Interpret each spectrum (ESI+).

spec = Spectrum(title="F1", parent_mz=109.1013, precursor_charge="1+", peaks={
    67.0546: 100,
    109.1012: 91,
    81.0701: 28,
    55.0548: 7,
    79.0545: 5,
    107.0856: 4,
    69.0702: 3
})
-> Ion formula C8H13+; adduct and structure open. Retention 5.1 min.
Annotated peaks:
- 55.0548 = C4H7+ loss of C4H6
- 67.0546 = C5H7+ loss of C3H6
- 79.0545 = C6H7+ loss of C2H6
- 81.0701 = C6H9+ loss of C2H4
- 109.1012 = precursor

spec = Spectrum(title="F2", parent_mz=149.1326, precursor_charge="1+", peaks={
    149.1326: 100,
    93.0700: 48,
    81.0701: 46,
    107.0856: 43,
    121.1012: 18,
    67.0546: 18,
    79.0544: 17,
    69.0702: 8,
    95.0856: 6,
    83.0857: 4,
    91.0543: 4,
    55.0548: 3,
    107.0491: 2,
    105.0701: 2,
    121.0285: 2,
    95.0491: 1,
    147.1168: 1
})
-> Ion formula C11H17+; adduct and structure open. Retention 5.1 min.
Annotated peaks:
- 55.0548 = C4H7+ loss of C7H10
- 67.0546 = C5H7+ loss of C6H10
- 69.0702 = C5H9+ loss of C6H8
- 79.0544 = C6H7+ loss of C5H10
- 81.0701 = C6H9+ loss of C5H8
- 83.0857 = C6H11+ loss of C5H6
- 91.0543 = C7H7+ loss of C4H10
- 93.0700 = C7H9+ loss of C4H8
- 95.0856 = C7H11+ loss of C4H6
- 107.0856 = C8H11+ loss of C3H6
- 149.1326 = precursor

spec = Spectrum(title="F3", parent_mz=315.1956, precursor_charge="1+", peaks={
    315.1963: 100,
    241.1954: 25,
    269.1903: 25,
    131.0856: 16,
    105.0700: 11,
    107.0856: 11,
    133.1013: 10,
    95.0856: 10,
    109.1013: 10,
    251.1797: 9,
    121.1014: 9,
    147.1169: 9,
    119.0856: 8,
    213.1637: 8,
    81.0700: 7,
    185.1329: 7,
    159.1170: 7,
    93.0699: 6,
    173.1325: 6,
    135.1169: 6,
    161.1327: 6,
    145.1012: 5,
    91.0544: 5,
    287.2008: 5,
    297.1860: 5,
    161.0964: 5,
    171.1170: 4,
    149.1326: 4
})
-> Ion formula C20H27O3+; adduct and structure open. Retention 5.1 min.
Annotated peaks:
- 81.0700 = C6H9+
- 91.0544 = C7H7+
- 93.0699 = C7H9+
- 95.0856 = C7H11+
- 105.0700 = C8H9+
- 107.0856 = C8H11+
- 109.1013 = C8H13+
- 119.0856 = C9H11+
- 131.0856 = C10H11+
- 145.1012 = C11H13+
- 147.1169 = C11H15+
- 149.1326 = C11H17+
- 159.1170 = C12H15+
- 161.0964 = C11H13O+
- 161.1327 = C12H17+
- 171.1170 = C13H15+
- 173.1325 = C13H17+
- 185.1329 = C14H17+
- 213.1637 = C16H21+
- 241.1954 = C18H25+ loss of C2H2O3
- 251.1797 = C19H23+ loss of CH2O2 + H2O
- 269.1903 = C19H25O+ loss of CH2O2
- 287.2008 = C19H27O2+ loss of CO
- 297.1860 = C20H25O2+ loss of H2O
- 315.1963 = precursor

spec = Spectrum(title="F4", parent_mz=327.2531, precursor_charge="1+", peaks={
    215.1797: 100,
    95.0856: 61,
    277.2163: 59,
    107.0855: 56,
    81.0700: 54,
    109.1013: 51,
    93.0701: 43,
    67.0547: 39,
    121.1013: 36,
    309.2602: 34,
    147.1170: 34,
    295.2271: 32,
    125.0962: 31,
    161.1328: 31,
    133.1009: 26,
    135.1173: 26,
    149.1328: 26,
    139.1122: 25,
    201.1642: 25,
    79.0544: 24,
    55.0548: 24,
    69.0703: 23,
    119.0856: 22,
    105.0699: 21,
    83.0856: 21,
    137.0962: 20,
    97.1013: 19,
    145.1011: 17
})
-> C19H35O4+; most likely C19H34O4 as [M+H]+. No structure assigned. Retention 5.1 min.
Annotated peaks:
- 55.0548 = C4H7+
- 67.0547 = C5H7+
- 69.0703 = C5H9+
- 79.0544 = C6H7+
- 81.0700 = C6H9+
- 83.0856 = C6H11+
- 93.0701 = C7H9+
- 95.0856 = C7H11+
- 97.1013 = C7H13+
- 105.0699 = C8H9+
- 107.0855 = C8H11+
- 109.1013 = C8H13+
- 119.0856 = C9H11+
- 125.0962 = C8H13O+
- 137.0962 = C9H13O+
- 139.1122 = C9H15O+
- 145.1011 = C11H13+
- 147.1170 = C11H15+
- 149.1328 = C11H17+
- 161.1328 = C12H17+
- 215.1797 = C16H23+
- 277.2163 = C18H29O2+ loss of CH6O2
- 295.2271 = C18H31O3+ loss of CH4O

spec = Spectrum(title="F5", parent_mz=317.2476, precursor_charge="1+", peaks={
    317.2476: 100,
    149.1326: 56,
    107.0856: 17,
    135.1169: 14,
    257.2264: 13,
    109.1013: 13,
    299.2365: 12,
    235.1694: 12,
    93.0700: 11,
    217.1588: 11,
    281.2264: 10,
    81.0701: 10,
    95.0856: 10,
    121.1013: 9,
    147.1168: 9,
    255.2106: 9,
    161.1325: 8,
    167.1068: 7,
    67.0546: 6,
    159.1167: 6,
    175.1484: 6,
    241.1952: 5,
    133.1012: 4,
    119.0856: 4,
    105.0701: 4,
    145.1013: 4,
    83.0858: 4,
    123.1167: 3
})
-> Ion formula C21H33O2+; adduct and structure open. Class: Steroids and steroid derivatives. Retention 5.1 min.
Annotated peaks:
- 67.0546 = C5H7+
- 81.0701 = C6H9+
- 83.0858 = C6H11+
- 93.0700 = C7H9+
- 95.0856 = C7H11+
- 105.0701 = C8H9+
- 107.0856 = C8H11+
- 109.1013 = C8H13+
- 119.0856 = C9H11+
- 123.1167 = C9H15+
- 145.1013 = C11H13+
- 147.1168 = C11H15+
- 149.1326 = C11H17+
- 159.1167 = C12H15+
- 161.1325 = C12H17+
- 167.1068 = C10H15O2+
- 175.1484 = C13H19+
- 217.1588 = C15H21O+
- 235.1694 = C15H23O2+ loss of C6H10
- 241.1952 = C18H25+ loss of C3H8O2
- 255.2106 = C19H27+ loss of C2H6O2
- 257.2264 = C19H29+ loss of C2H4O2
- 281.2264 = C21H29+ loss of 2 H2O
- 299.2365 = C21H31O+ loss of H2O
- 317.2476 = precursor
Ranked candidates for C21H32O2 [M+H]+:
- CC(=O)C1=CCC2C3CCC4CC(O)CCC4(C)C3CCC12C (23%)
- CC(=O)C1CC(=O)C2C3CCC4CCCCC4(C)C3CCC12C (3%)
- other (74%)

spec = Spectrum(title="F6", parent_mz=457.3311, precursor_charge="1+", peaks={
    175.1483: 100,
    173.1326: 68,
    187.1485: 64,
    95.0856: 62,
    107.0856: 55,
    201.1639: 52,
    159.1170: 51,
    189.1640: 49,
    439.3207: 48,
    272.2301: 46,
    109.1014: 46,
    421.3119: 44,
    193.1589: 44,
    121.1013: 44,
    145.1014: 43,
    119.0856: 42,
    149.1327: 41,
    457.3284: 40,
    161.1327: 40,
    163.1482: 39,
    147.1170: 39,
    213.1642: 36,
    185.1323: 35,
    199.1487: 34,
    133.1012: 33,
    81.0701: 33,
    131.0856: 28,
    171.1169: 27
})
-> Ion formula C29H45O4+; adduct and structure open. Class: Prenol lipids. Retention 5.2 min.
Annotated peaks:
- 81.0701 = C6H9+
- 95.0856 = C7H11+
- 107.0856 = C8H11+
- 109.1014 = C8H13+
- 119.0856 = C9H11+
- 131.0856 = C10H11+
- 145.1014 = C11H13+
- 147.1170 = C11H15+
- 149.1327 = C11H17+
- 159.1170 = C12H15+
- 161.1327 = C12H17+
- 163.1482 = C12H19+
- 171.1169 = C13H15+
- 173.1326 = C13H17+
- 175.1483 = C13H19+
- 185.1323 = C14H17+
- 187.1485 = C14H19+
- 189.1640 = C14H21+
- 193.1589 = C13H21O+
- 199.1487 = C15H19+
- 201.1639 = C15H21+
- 213.1642 = C16H21+
- 439.3207 = C29H43O3+ loss of H2O
- 457.3284 = precursor
Ranked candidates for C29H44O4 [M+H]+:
- 30-Norhederagenin, C=C1CCC2(C(=O)O)CCC3(C)C(=CCC4C5(C)CCC(O)C(C)(CO)C5CCC43C)C2C1 (9%)
- CC1=C2C3=CCC4C5(C)CC(O)C(O)C(C)C5CCC4(C)C3(C)CCC2(C(=O)O)CCC1C (5%)
- other (86%)

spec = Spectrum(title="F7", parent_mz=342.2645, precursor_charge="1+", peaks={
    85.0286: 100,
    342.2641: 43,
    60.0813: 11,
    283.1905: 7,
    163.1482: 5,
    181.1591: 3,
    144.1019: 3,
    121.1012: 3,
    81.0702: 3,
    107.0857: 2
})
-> acylcarnitine; CAR 12:1; C19H35NO4; [M+H]+. Retention 5.2 min.
Annotated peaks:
- 60.0813 = C3H10N+
- 85.0286 = C4H5O2+
- 163.1482 = C12H19+
- 283.1905 = C16H27O4+ loss of C3H9N
- 342.2641 = precursor

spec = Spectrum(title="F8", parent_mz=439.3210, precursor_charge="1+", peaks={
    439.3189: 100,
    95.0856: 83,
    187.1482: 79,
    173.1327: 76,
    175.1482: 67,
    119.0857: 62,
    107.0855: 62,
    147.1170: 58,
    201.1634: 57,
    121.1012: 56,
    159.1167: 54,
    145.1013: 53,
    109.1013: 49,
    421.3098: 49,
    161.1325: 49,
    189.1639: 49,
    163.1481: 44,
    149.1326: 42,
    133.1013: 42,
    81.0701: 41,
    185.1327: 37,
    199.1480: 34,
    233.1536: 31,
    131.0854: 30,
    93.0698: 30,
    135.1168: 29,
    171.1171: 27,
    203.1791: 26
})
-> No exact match. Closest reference: a known compound, CC(=CCCC(C)C1CCC2(C)C3=CCC4C(C)(C)C(=O)CCC4(C)C3CCC12C)C(=O)O ([M+H]+ 455.3520), shifted by -16.0313 (-CH4). Ion C29H43O3+, neutral C29H42O3. The formula is firmer than the structure. Possibly an in-source product of F6. Retention 5.2 min.
Annotated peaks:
- 81.0701 = C6H9+
- 93.0698 = C7H9+
- 95.0856 = C7H11+
- 107.0855 = C8H11+
- 109.1013 = C8H13+
- 119.0857 = C9H11+
- 131.0854 = C10H11+
- 145.1013 = C11H13+
- 147.1170 = C11H15+
- 149.1326 = C11H17+
- 159.1167 = C12H15+
- 161.1325 = C12H17+
- 163.1481 = C12H19+
- 171.1171 = C13H15+
- 173.1327 = C13H17+
- 175.1482 = C13H19+
- 185.1327 = C14H17+
- 187.1482 = C14H19+
- 189.1639 = C14H21+
- 199.1480 = C15H19+
- 201.1634 = C15H21+
- 203.1791 = C15H23+
- 233.1536 = C15H21O2+
- 421.3098 = C29H41O2+ loss of H2O
- 439.3189 = precursor

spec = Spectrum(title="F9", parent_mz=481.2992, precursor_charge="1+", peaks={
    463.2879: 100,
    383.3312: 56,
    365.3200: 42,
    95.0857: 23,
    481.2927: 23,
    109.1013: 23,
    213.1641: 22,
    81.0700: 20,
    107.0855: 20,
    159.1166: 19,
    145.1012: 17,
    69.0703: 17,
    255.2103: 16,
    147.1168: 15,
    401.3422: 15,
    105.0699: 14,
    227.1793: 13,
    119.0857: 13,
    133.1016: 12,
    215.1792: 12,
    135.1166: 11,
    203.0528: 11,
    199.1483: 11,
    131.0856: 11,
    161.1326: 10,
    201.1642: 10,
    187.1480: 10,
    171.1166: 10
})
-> C27H45O5S+; most likely C27H48O7S as [M+H-2H2O]+. No structure assigned. Class: Steroids and steroid derivatives. Retention 5.2 min.
Annotated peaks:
- 69.0703 = C5H9+
- 81.0700 = C6H9+
- 95.0857 = C7H11+
- 105.0699 = C8H9+
- 107.0855 = C8H11+
- 109.1013 = C8H13+
- 119.0857 = C9H11+
- 131.0856 = C10H11+
- 145.1012 = C11H13+
- 147.1168 = C11H15+
- 159.1166 = C12H15+
- 161.1326 = C12H17+
- 171.1166 = C13H15+
- 187.1480 = C14H19+
- 199.1483 = C15H19+
- 201.1642 = C15H21+
- 203.0528 = C12H11OS+
- 213.1641 = C16H21+
- 215.1792 = C16H23+
- 227.1793 = C17H23+
- 255.2103 = C19H27+
- 383.3312 = C27H43O+ loss of H2O4S
- 401.3422 = C27H45O2+ loss of SO3
- 463.2879 = C27H43O4S+ loss of H2O
Ranked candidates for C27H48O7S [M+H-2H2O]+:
- CC(CCCC(C)C1CCC2C3C(O)CC4CC(O)CCC4(C)C3CC(O)C12C)COS(=O)(=O)O (in silico) (10%)
- other (90%)

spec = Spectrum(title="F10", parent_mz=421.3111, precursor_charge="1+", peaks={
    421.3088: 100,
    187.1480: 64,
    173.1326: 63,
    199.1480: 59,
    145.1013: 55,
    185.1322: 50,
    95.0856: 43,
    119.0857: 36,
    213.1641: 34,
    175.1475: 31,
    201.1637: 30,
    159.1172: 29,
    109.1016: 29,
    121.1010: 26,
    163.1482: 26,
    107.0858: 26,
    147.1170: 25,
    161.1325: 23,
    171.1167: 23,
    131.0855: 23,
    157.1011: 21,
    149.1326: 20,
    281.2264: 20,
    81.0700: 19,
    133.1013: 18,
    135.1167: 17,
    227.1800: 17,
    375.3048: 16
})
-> Ion formula C29H41O2+; adduct and structure open. Co-elutes with F6, which gives this ion as a fragment: possibly formed in the source. Retention 5.2 min.
Annotated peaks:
- 81.0700 = C6H9+
- 95.0856 = C7H11+
- 107.0858 = C8H11+
- 109.1016 = C8H13+
- 119.0857 = C9H11+
- 131.0855 = C10H11+
- 145.1013 = C11H13+
- 147.1170 = C11H15+
- 149.1326 = C11H17+
- 157.1011 = C12H13+
- 159.1172 = C12H15+
- 161.1325 = C12H17+
- 163.1482 = C12H19+
- 171.1167 = C13H15+
- 173.1326 = C13H17+
- 175.1475 = C13H19+
- 185.1322 = C14H17+
- 187.1480 = C14H19+
- 199.1480 = C15H19+
- 201.1637 = C15H21+
- 213.1641 = C16H21+
- 227.1800 = C17H23+
- 281.2264 = C21H29+
- 375.3048 = C28H39+ loss of CH2O2
- 421.3088 = precursor

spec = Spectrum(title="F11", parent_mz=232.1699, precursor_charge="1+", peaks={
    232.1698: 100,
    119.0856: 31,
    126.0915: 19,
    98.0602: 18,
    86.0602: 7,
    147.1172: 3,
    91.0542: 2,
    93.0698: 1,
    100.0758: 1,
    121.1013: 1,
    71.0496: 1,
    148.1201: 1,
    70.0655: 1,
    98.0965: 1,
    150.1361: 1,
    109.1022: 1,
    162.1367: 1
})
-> Ion formula C15H22NO+; adduct and structure open. Class: Benzene and substituted derivatives. Retention 5.2 min.
Annotated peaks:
- 86.0602 = C4H8NO+
- 91.0542 = C7H7+
- 93.0698 = C7H9+
- 98.0602 = C5H8NO+
- 100.0758 = C5H10NO+
- 119.0856 = C9H11+
- 126.0915 = C7H12NO+
- 147.1172 = C11H15+ loss of C4H7NO
- 232.1698 = precursor

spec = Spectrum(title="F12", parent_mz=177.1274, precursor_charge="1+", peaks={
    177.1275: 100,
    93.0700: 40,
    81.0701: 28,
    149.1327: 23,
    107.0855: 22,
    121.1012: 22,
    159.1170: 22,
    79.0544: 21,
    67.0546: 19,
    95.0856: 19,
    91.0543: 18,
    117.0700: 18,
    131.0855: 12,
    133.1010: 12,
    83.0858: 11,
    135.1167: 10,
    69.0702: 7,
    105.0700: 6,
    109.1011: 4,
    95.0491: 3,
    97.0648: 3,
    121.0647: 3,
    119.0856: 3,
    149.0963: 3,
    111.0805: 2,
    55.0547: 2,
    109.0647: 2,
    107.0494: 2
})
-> Ion formula C12H17O+; adduct and structure open. Retention 5.2 min.
Annotated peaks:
- 55.0547 = C4H7+
- 67.0546 = C5H7+
- 69.0702 = C5H9+
- 79.0544 = C6H7+ loss of C6H10O
- 81.0701 = C6H9+ loss of C6H8O
- 83.0858 = C6H11+ loss of C6H6O
- 91.0543 = C7H7+ loss of C5H10O
- 93.0700 = C7H9+ loss of C5H8O
- 95.0491 = C6H7O+ loss of C6H10
- 95.0856 = C7H11+ loss of C5H6O
- 97.0648 = C6H9O+ loss of C6H8
- 105.0700 = C8H9+ loss of C4H8O
- 107.0494 = C7H7O+ loss of C5H10
- 107.0855 = C8H11+ loss of C4H6O
- 109.0647 = C7H9O+ loss of C5H8
- 109.1011 = C8H13+ loss of C4H4O
- 111.0805 = C7H11O+ loss of C5H6
- 117.0700 = C9H9+ loss of C3H8O
- 119.0856 = C9H11+ loss of C3H6O
- 121.0647 = C8H9O+ loss of C4H8
- 131.0855 = C10H11+ loss of C2H6O
- 149.0963 = C10H13O+ loss of C2H4
- 149.1327 = C11H17+ loss of CO
- 159.1170 = C12H15+ loss of H2O
- 177.1275 = precursor

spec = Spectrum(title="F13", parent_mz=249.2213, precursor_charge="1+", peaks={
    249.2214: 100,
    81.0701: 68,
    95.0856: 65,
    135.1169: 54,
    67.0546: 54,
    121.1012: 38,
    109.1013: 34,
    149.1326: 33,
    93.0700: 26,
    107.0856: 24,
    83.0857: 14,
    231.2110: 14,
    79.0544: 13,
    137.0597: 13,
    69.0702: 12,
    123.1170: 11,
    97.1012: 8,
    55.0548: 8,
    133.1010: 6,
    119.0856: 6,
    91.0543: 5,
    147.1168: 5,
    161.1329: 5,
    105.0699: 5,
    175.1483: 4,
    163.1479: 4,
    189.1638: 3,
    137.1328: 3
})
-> Ion formula C17H29O+; adduct and structure open. Retention 5.2 min.
Annotated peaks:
- 55.0548 = C4H7+
- 67.0546 = C5H7+
- 69.0702 = C5H9+
- 79.0544 = C6H7+
- 81.0701 = C6H9+
- 83.0857 = C6H11+
- 91.0543 = C7H7+
- 93.0700 = C7H9+
- 95.0856 = C7H11+
- 97.1012 = C7H13+
- 105.0699 = C8H9+
- 107.0856 = C8H11+
- 109.1013 = C8H13+
- 119.0856 = C9H11+
- 123.1170 = C9H15+
- 137.1328 = C10H17+
- 147.1168 = C11H15+
- 149.1326 = C11H17+
- 161.1329 = C12H17+ loss of C5H12O
- 163.1479 = C12H19+ loss of C5H10O
- 175.1483 = C13H19+ loss of C4H10O
- 189.1638 = C14H21+ loss of C3H8O
- 231.2110 = C17H27+ loss of H2O
- 249.2214 = precursor

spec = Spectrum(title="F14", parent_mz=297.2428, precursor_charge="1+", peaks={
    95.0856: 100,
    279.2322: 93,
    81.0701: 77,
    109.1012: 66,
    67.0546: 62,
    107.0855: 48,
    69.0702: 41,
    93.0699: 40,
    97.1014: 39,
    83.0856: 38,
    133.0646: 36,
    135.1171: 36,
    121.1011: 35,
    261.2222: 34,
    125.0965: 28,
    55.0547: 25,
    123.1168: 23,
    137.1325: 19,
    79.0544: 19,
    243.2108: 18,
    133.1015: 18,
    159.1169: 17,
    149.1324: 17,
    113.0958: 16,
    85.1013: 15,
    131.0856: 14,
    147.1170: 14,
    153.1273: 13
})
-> Ion formula C18H33O3+; adduct and structure open. Retention 5.2 min.
Annotated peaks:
- 55.0547 = C4H7+
- 67.0546 = C5H7+
- 69.0702 = C5H9+
- 79.0544 = C6H7+
- 81.0701 = C6H9+
- 83.0856 = C6H11+
- 85.1013 = C6H13+
- 93.0699 = C7H9+
- 95.0856 = C7H11+
- 97.1014 = C7H13+
- 107.0855 = C8H11+
- 109.1012 = C8H13+
- 113.0958 = C7H13O+
- 123.1168 = C9H15+
- 125.0965 = C8H13O+
- 131.0856 = C10H11+
- 133.0646 = C9H9O+
- 137.1325 = C10H17+
- 147.1170 = C11H15+
- 149.1324 = C11H17+
- 153.1273 = C10H17O+
- 159.1169 = C12H15+
- 243.2108 = C18H27+ loss of 3 H2O
- 261.2222 = C18H29O+ loss of 2 H2O
- 279.2322 = C18H31O2+ loss of H2O

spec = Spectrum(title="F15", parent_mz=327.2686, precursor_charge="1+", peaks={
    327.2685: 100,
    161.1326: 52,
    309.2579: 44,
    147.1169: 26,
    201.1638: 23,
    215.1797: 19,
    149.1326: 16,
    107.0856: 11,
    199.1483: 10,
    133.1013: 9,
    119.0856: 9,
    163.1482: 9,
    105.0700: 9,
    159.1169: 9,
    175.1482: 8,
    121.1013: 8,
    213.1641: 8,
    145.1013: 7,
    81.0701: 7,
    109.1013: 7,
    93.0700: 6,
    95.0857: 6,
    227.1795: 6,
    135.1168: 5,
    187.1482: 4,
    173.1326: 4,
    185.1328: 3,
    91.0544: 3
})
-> Ion formula C23H35O+; adduct and structure open. Class: Steroids and steroid derivatives. Retention 5.2 min.
Annotated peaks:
- 81.0701 = C6H9+
- 91.0544 = C7H7+
- 93.0700 = C7H9+
- 95.0857 = C7H11+
- 105.0700 = C8H9+
- 107.0856 = C8H11+
- 109.1013 = C8H13+
- 119.0856 = C9H11+
- 145.1013 = C11H13+
- 147.1169 = C11H15+
- 149.1326 = C11H17+
- 159.1169 = C12H15+
- 161.1326 = C12H17+
- 163.1482 = C12H19+
- 173.1326 = C13H17+
- 175.1482 = C13H19+
- 185.1328 = C14H17+
- 187.1482 = C14H19+
- 199.1483 = C15H19+
- 201.1638 = C15H21+
- 213.1641 = C16H21+
- 215.1797 = C16H23+
- 227.1795 = C17H23+
- 309.2579 = C23H33+ loss of H2O
- 327.2685 = precursor
Ranked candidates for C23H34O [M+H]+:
- C=C1C=CCC23CCC4C(CCC5CC(O)CCC54C)C2CCC13 (7%)
- C#CC(C)C1CCC2C3CC=C4CC(O)CCC4(C)C3CCC12C (6%)
- CC1CC(O)CC2CCC3=C4CCC5CCCCC5C4=CCC3C12 (3%)
- other (84%)

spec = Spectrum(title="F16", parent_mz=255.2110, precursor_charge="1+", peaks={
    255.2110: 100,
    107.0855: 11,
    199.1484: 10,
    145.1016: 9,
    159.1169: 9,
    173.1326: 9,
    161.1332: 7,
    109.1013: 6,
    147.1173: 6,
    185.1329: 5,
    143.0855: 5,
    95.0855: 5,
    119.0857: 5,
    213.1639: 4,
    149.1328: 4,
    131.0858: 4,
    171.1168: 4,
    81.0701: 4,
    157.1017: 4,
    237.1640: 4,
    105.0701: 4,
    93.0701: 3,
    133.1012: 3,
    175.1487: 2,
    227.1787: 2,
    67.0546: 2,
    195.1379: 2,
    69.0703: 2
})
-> Ion formula C19H27+; adduct and structure open. Retention 5.2 min.
Annotated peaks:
- 67.0546 = C5H7+
- 69.0703 = C5H9+
- 81.0701 = C6H9+
- 93.0701 = C7H9+
- 95.0855 = C7H11+
- 105.0701 = C8H9+
- 107.0855 = C8H11+
- 109.1013 = C8H13+
- 119.0857 = C9H11+
- 131.0858 = C10H11+
- 143.0855 = C11H11+
- 145.1016 = C11H13+
- 147.1173 = C11H15+
- 149.1328 = C11H17+
- 157.1017 = C12H13+ loss of C7H14
- 159.1169 = C12H15+ loss of C7H12
- 161.1332 = C12H17+ loss of C7H10
- 171.1168 = C13H15+ loss of C6H12
- 173.1326 = C13H17+ loss of C6H10
- 175.1487 = C13H19+ loss of C6H8
- 185.1329 = C14H17+ loss of C5H10
- 199.1484 = C15H19+ loss of C4H8
- 213.1639 = C16H21+ loss of C3H6
- 227.1787 = C17H23+ loss of C2H4
- 255.2110 = precursor

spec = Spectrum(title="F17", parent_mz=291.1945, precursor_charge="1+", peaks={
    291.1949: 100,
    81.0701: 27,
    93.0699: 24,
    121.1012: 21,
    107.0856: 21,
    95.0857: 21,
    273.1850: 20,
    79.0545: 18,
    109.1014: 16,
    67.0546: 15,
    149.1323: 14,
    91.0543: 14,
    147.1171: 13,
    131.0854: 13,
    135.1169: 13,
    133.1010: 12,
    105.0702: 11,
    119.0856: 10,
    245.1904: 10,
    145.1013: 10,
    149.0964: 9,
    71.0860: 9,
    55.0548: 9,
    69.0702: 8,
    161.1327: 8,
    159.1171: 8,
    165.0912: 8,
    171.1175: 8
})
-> Level 3: related to FA 18:4, with +O -H2 (+13.9793 Da). Ion C18H27O3+, neutral C18H26O3. Suggests CH2 oxidized to a carbonyl. The formula is firmer than the structure. Retention 5.3 min.
Annotated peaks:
- 55.0548 = C4H7+
- 67.0546 = C5H7+
- 69.0702 = C5H9+
- 71.0860 = C5H11+
- 79.0545 = C6H7+
- 81.0701 = C6H9+
- 91.0543 = C7H7+
- 93.0699 = C7H9+
- 95.0857 = C7H11+
- 105.0702 = C8H9+
- 107.0856 = C8H11+
- 109.1014 = C8H13+
- 119.0856 = C9H11+
- 131.0854 = C10H11+
- 145.1013 = C11H13+
- 147.1171 = C11H15+
- 149.0964 = C10H13O+
- 149.1323 = C11H17+
- 159.1171 = C12H15+
- 161.1327 = C12H17+
- 165.0912 = C10H13O2+
- 171.1175 = C13H15+
- 273.1850 = C18H25O2+ loss of H2O
- 291.1949 = precursor

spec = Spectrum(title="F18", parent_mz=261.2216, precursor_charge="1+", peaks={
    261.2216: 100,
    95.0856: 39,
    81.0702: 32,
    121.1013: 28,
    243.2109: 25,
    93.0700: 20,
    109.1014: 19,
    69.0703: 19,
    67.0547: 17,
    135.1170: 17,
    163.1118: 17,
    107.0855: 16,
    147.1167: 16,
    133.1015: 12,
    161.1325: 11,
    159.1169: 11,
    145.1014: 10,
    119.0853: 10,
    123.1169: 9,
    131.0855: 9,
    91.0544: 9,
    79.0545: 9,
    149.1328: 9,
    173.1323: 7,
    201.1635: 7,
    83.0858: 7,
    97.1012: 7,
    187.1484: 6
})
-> Ion formula C18H29O+; adduct and structure open. Class: Fatty Acyls. Retention 5.3 min.
Annotated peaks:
- 67.0547 = C5H7+
- 69.0703 = C5H9+
- 79.0545 = C6H7+
- 81.0702 = C6H9+
- 83.0858 = C6H11+
- 91.0544 = C7H7+
- 93.0700 = C7H9+
- 95.0856 = C7H11+
- 97.1012 = C7H13+
- 107.0855 = C8H11+
- 109.1014 = C8H13+
- 119.0853 = C9H11+
- 123.1169 = C9H15+
- 131.0855 = C10H11+
- 145.1014 = C11H13+
- 147.1167 = C11H15+
- 149.1328 = C11H17+
- 159.1169 = C12H15+
- 161.1325 = C12H17+
- 163.1118 = C11H15O+ loss of C7H14
- 173.1323 = C13H17+ loss of C5H12O
- 187.1484 = C14H19+ loss of C4H10O
- 201.1635 = C15H21+ loss of C3H8O
- 243.2109 = C18H27+ loss of H2O
- 261.2216 = precursor

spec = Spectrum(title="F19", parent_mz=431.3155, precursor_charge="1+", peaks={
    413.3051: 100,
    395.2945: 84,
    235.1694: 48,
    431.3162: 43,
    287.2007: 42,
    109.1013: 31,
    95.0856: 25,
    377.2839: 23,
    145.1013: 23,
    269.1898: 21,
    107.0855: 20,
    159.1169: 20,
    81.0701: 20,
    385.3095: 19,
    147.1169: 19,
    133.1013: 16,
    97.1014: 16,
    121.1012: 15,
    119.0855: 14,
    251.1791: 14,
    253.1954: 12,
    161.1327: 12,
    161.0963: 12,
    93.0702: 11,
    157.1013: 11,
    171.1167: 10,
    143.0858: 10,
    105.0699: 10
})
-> Ion formula C27H43O4+; adduct and structure open. Retention 5.3 min.
Annotated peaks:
- 81.0701 = C6H9+
- 93.0702 = C7H9+
- 95.0856 = C7H11+
- 97.1014 = C7H13+
- 105.0699 = C8H9+
- 107.0855 = C8H11+
- 109.1013 = C8H13+
- 119.0855 = C9H11+
- 143.0858 = C11H11+
- 145.1013 = C11H13+
- 147.1169 = C11H15+
- 157.1013 = C12H13+
- 159.1169 = C12H15+
- 161.0963 = C11H13O+
- 161.1327 = C12H17+
- 171.1167 = C13H15+
- 235.1694 = C15H23O2+
- 253.1954 = C19H25+
- 269.1898 = C19H25O+
- 287.2007 = C19H27O2+
- 377.2839 = C27H37O+ loss of 3 H2O
- 385.3095 = C26H41O2+ loss of CH2O2
- 395.2945 = C27H39O2+ loss of 2 H2O
- 413.3051 = C27H41O3+ loss of H2O
- 431.3162 = precursor

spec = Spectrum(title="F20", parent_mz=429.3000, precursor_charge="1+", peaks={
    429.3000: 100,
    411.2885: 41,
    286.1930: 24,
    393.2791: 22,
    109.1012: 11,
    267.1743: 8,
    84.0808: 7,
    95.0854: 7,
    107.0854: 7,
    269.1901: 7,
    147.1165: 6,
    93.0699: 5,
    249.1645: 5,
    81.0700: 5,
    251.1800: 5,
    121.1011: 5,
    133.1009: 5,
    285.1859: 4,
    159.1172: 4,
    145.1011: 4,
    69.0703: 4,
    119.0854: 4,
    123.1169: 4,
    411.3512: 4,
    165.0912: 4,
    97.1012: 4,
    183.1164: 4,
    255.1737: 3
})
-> Precursor ion composition C27H41O4+; no structure assigned. Retention 5.3 min.
Annotated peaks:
- 69.0703 = C5H9+
- 81.0700 = C6H9+
- 93.0699 = C7H9+
- 95.0854 = C7H11+
- 97.1012 = C7H13+
- 107.0854 = C8H11+
- 109.1012 = C8H13+
- 119.0854 = C9H11+
- 123.1169 = C9H15+
- 145.1011 = C11H13+
- 147.1165 = C11H15+
- 159.1172 = C12H15+
- 165.0912 = C10H13O2+
- 183.1164 = C14H15+
- 251.1800 = C19H23+
- 255.1737 = C18H23O+
- 267.1743 = C19H23O+
- 269.1901 = C19H25O+
- 285.1859 = C19H25O2+
- 286.1930 = C19H26O2+•
- 393.2791 = C27H37O2+ loss of 2 H2O
- 411.2885 = C27H39O3+ loss of H2O
- 429.3000 = precursor

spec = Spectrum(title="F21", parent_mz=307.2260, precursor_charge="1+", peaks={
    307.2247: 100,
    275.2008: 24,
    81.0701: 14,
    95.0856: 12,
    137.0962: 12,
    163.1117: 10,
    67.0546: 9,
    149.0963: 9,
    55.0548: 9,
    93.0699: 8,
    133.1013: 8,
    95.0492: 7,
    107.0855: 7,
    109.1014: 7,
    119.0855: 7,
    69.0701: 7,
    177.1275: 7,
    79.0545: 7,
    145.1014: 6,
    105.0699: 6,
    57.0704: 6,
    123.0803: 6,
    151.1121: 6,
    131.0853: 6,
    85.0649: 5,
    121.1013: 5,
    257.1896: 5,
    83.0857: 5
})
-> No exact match. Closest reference: FA 18:3;O2 ([M+H-H2O]+ 293.2111), shifted by +14.0157 (+CH2). Ion formula C19H31O3+. Probably one more CH2 (methylated form or homolog); the site is not known. The link is tentative. Retention 5.3 min.
Annotated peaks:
- 55.0548 = C4H7+
- 67.0546 = C5H7+
- 69.0701 = C5H9+
- 79.0545 = C6H7+
- 81.0701 = C6H9+
- 83.0857 = C6H11+
- 85.0649 = C5H9O+
- 93.0699 = C7H9+
- 95.0492 = C6H7O+
- 95.0856 = C7H11+
- 105.0699 = C8H9+
- 107.0855 = C8H11+
- 109.1014 = C8H13+
- 119.0855 = C9H11+
- 123.0803 = C8H11O+
- 131.0853 = C10H11+
- 137.0962 = C9H13O+
- 145.1014 = C11H13+
- 149.0963 = C10H13O+
- 151.1121 = C10H15O+
- 163.1117 = C11H15O+
- 177.1275 = C12H17O+
- 275.2008 = C18H27O2+ loss of CH4O
- 307.2247 = precursor

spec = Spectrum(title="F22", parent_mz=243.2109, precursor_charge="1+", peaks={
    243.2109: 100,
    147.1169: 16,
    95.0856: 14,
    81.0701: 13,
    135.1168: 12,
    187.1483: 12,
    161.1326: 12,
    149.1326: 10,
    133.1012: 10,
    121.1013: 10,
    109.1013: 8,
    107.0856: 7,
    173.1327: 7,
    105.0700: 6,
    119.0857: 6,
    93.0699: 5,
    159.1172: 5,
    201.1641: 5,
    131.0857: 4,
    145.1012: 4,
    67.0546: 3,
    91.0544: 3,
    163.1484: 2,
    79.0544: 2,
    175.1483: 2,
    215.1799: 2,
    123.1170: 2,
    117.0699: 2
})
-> Ion formula C18H27+; adduct and structure open. Retention 5.3 min.
Annotated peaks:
- 67.0546 = C5H7+
- 79.0544 = C6H7+
- 81.0701 = C6H9+
- 91.0544 = C7H7+
- 93.0699 = C7H9+
- 95.0856 = C7H11+
- 105.0700 = C8H9+
- 107.0856 = C8H11+
- 109.1013 = C8H13+
- 117.0699 = C9H9+
- 119.0857 = C9H11+
- 123.1170 = C9H15+
- 131.0857 = C10H11+
- 145.1012 = C11H13+ loss of C7H14
- 147.1169 = C11H15+ loss of C7H12
- 149.1326 = C11H17+ loss of C7H10
- 159.1172 = C12H15+ loss of C6H12
- 161.1326 = C12H17+ loss of C6H10
- 163.1484 = C12H19+ loss of C6H8
- 173.1327 = C13H17+ loss of C5H10
- 175.1483 = C13H19+ loss of C5H8
- 187.1483 = C14H19+ loss of C4H8
- 201.1641 = C15H21+ loss of C3H6
- 215.1799 = C16H23+ loss of C2H4
- 243.2109 = precursor

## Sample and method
Source given for the study: environmental samples
Mass spectrometer: Q Exactive
Sample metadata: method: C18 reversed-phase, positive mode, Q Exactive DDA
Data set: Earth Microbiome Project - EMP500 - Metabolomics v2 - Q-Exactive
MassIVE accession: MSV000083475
